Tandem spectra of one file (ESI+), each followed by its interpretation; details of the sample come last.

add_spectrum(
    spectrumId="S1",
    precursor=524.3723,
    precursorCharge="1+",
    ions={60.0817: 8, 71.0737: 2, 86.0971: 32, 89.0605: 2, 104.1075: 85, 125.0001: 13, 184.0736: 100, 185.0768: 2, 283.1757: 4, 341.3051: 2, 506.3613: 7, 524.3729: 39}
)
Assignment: [M+H]+ of LPC 18:0, C26H54NO7P (rule-based lipid annotation). Branching and the place of the chain on the backbone are not determined. Observed at 2.3 min.
Fragment ions: 60.0817 C3H10N+; 86.0971 C5H12N+; 104.1075 C5H14NO+; 125.0001 C2H6O4P+; 184.0736 C5H15NO4P+; 506.3613 C26H53NO6P+ (loss of H2O); 524.3729 C26H55NO7P+ (precursor)

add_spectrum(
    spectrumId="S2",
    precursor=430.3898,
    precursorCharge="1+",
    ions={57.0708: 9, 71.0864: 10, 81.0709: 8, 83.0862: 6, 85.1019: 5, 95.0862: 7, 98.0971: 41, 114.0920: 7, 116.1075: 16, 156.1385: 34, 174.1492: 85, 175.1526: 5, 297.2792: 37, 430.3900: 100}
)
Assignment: Likely formula C25H51NO4 ([M+H]+, ion C25H52NO4+). Likely class: Fatty Acyls. Estimated probability 0.97. Observed at 2.6 min.
Chance of each structure for C25H51NO4 [M+H]+: CCCCCCCCCCCCCCCC(=O)OC(C)CN(CC(C)O)CC(C)O (in silico): 19%; something else: 81%
Fragment ions: 57.0708 C4H9+; 71.0864 C5H11+; 81.0709 C6H9+; 83.0862 C6H11+; 85.1019 C6H13+; 95.0862 C7H11+; 98.0971 C6H12N+; 114.0920 C6H12NO+; 116.1075 C6H14NO+; 156.1385 C9H18NO+; 174.1492 C9H20NO2+; 297.2792 C19H37O2+ (loss of C6H15NO2); 430.3900 C25H52NO4+ (precursor)

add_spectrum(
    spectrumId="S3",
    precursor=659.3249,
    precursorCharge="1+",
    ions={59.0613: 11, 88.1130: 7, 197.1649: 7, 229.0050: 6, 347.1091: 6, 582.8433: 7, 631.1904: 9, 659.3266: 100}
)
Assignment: Not annotated. Observed at 2.6 min.

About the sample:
Species: Homo sapiens
Sample: method: positive mode (ESI+); extract: chloroform/methanol (2:1); material: plasma
Title: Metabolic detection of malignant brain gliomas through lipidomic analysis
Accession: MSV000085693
